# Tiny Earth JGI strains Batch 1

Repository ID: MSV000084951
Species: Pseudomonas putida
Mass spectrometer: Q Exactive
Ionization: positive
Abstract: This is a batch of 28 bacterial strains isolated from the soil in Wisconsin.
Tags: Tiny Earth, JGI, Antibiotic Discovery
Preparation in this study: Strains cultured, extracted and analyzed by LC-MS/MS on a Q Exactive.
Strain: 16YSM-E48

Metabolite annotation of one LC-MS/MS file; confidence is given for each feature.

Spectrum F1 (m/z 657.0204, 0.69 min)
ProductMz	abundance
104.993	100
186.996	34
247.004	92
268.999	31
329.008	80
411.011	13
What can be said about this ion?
No confident match or formula.

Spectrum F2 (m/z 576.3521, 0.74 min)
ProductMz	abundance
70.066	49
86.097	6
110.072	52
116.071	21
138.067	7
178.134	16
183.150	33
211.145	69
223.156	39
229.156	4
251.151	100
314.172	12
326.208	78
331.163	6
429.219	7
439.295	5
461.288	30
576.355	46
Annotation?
Ion C28H46N7O6+, likely [M+H]+ of C28H45N7O6; structure open.
Chance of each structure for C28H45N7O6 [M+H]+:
CC(C)CC(NC(=O)C1CCCN1C(=O)C(CC(C)C)NC(=O)C(N)Cc1cnc[nH]1)C(=O)N1CCCC1C(=O)O (30%)
CC(C)CC(N)C(=O)NC(Cc1cnc[nH]1)C(=O)N1CCCC1C(=O)NC(CC(C)C)C(=O)N1CCCC1C(=O)O (in silico) (4%)
not listed (66%)

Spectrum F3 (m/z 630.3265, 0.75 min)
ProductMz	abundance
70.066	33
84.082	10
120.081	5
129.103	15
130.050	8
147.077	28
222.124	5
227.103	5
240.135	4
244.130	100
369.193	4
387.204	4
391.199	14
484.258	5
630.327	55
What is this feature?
Ion C30H44N7O8+, likely [M+H]+ of C30H43N7O8; structure open.
Chance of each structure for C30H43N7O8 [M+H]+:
NCCCCC(NC(=O)C1CCC(=O)N1)C(=O)NC(Cc1ccccc1)C(=O)N1CCCC1C(=O)NC(CCC(N)=O)C(=O)O (in silico) (23%)
not listed (77%)

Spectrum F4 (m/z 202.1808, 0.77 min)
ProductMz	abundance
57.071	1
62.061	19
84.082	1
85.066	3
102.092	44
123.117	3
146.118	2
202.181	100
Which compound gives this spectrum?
[M+H]+, C11H23NO2, C(CO)N1C(C)(C)CC(O)CC1(C)C, 4-Hydroxy-1-(2-hydroxyethyl)-2,2,6,6-tetramethylpiperidine [level 2]

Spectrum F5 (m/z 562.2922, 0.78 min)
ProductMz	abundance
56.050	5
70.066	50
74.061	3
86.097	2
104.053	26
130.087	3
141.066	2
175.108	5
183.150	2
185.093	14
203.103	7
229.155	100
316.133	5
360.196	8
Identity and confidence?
Ion C24H44N5O8S+, likely [M+H]+ of C24H43N5O8S; structure open.
Chance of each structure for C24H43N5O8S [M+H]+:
CSCCC(NC(=O)C(NC(=O)C(N)C(C)O)C(C)O)C(=O)N1CCCC1C(=O)NC(CC(C)C)C(=O)O (in silico) (7%)
CCC(C)C(NC(=O)C1CCCN1C(=O)C(CCSC)NC(=O)C(NC(=O)C(N)C(C)O)C(C)O)C(=O)O (in silico) (5%)
not listed (88%)

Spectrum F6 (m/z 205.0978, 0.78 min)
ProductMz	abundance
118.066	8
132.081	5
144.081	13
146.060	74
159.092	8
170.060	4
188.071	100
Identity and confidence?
[M+H]+, C11H12N2O2, NC(Cc1c[nH]c2ccccc12)C(=O)O, Tryptophan [level 2] Could also be O=C(O)CNCc1c[nH]c2ccccc12.

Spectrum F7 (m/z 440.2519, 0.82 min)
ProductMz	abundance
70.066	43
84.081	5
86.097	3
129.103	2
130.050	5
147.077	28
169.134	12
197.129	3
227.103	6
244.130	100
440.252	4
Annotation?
Ion C20H34N5O6+, likely [M+H]+ of C20H33N5O6; structure open.
Chance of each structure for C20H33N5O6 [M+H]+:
CC(C)C(NC(=O)C1CCCN1)C(=O)N1CCCC1C(=O)NC(CCC(N)=O)C(=O)O (in silico) (22%)
not listed (78%)

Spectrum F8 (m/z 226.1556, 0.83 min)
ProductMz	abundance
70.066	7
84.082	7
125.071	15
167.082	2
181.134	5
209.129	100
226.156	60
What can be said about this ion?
Ion formula C11H20N3O2+; adduct and structure open.

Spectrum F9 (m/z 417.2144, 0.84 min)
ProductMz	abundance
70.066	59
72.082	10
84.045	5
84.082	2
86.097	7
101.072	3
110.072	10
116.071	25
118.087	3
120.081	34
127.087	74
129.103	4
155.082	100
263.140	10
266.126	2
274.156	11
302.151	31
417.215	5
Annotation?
Ion C21H29N4O5+, likely [M+H]+ of C21H28N4O5; structure open. Likely class: Polypeptides.
Chance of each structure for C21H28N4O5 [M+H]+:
NCC(=O)N1CCCC1C(=O)NC(Cc1ccccc1)C(=O)N1CCCC1C(=O)O (in silico) (21%)
not listed (79%)

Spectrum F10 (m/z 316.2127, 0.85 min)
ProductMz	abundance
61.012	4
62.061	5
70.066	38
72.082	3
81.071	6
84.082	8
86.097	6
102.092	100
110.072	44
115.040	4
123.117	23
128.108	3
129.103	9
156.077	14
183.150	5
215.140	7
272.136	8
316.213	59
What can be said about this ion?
Ion C16H30NO5+, likely [M+H]+ of C16H29NO5; structure open.
Chance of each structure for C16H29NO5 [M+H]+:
COC(=O)CCC(=O)OCCN1C(C)(C)CC(O)CC1(C)C (7%)
CC1(C)CC(OC(=O)CCCC(=O)O)CC(C)(C)N1CCO (in silico) (4%)
COC(=O)CCC(=O)OC1CC(C)(C)N(CCO)C(C)(C)C1 (in silico) (4%)
not listed (85%)

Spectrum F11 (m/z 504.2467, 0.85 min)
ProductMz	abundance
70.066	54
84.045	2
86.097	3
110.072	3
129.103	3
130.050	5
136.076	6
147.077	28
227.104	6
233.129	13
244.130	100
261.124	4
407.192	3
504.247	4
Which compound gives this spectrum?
Ion C24H34N5O7+, likely [M+H]+ of C24H33N5O7; structure open.
Chance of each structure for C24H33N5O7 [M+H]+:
NC(=O)CCC(NC(=O)C1CCCN1C(=O)C(Cc1ccc(O)cc1)NC(=O)C1CCCN1)C(=O)O (in silico) (23%)
not listed (77%)

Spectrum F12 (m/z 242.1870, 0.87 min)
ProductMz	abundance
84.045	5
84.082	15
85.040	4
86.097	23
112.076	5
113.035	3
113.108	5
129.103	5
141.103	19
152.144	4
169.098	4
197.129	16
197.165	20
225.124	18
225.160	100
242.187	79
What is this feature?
Ion formula C12H24N3O2+; adduct and structure open.
Chance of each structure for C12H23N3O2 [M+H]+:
3-(4-aminobutyl)-6-(2-methylpropyl)piperazine-2,5-dione, CC(C)CC1NC(=O)C(CCCCN)NC1=O (13%)
3-(4-aminobutyl)-6-[(2S)-butan-2-yl]piperazine-2,5-dione, CCC(C)C1NC(=O)C(CCCCN)NC1=O (in silico) (4%)
not listed (83%)

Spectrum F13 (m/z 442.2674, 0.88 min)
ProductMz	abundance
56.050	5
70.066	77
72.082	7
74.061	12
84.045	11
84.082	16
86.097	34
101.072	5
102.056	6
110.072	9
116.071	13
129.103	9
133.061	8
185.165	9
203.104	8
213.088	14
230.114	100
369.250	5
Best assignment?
Ion C20H36N5O6+, likely [M+H]+ of C20H35N5O6; structure open.
Chance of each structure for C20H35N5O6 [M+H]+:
CC(C)CC(N)C(=O)NC(C(=O)N1CCCC1C(=O)NC(CC(N)=O)C(=O)O)C(C)C (in silico) (7%)
CCC(C)C(N)C(=O)NC(C(=O)N1CCCC1C(=O)NC(CC(N)=O)C(=O)O)C(C)C (in silico) (4%)
not listed (89%)

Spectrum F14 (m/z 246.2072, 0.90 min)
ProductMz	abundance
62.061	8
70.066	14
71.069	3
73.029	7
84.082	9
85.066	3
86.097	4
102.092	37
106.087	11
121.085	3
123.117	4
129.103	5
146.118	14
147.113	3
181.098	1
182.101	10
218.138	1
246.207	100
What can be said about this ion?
Ion formula C13H28NO3+; adduct and structure open.

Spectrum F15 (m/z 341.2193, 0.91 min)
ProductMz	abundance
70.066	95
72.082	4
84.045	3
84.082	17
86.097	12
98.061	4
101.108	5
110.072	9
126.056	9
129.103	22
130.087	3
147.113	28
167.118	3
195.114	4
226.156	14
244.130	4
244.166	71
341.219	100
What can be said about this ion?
C16H28N4O4, seen as [M+H]+. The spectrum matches prolylprolyllysine, O=C(C1CCCN1)N1CCCC1C(=O)NC(CCCCN)C(=O)O (MSI level 2).

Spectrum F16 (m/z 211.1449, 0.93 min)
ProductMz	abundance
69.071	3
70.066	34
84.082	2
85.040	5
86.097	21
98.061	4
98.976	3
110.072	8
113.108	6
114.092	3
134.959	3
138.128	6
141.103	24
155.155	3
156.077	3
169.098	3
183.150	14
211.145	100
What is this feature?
Ion C11H19N2O2+, likely [M+H]+ of C11H18N2O2; structure open.
Chance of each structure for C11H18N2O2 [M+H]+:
Cyclo(proline-leucine), CC(C)CC1NC(=O)C2CCCN2C1=O (22%)
not listed (78%)

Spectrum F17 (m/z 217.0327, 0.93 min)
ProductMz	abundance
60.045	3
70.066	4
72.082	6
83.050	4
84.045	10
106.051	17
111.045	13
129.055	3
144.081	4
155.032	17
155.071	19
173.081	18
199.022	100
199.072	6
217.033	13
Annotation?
Ion C6H10NaO7+, likely [M+Na]+ of C6H10O7; structure open.
Chance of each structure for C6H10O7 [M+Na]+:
2,3,4,5-tetrahydroxy-6-oxohexanoic acid, O=CC(O)C(O)C(O)C(O)C(=O)O (13%)
not listed (87%)

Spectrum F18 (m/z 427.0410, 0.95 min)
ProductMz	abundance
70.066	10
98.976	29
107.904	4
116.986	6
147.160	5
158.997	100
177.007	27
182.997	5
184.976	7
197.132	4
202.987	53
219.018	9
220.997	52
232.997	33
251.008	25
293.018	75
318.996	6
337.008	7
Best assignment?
No annotation.

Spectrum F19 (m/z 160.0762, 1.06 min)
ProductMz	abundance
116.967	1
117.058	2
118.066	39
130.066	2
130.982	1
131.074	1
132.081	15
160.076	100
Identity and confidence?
Ion C10H10NO+, likely [M+H]+ of C10H9NO; structure open. Likely class: Indoles and derivatives.
Chance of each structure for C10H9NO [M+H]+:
Indole-3-acetaldehyde, O=CCc1c[nH]c2ccccc12 (14%)
not listed (86%)

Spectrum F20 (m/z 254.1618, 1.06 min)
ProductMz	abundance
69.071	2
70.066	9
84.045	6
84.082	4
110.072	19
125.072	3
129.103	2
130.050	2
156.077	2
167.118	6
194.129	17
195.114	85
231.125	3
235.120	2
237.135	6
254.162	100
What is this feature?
Ion formula C11H20N5O2+; adduct and structure open.
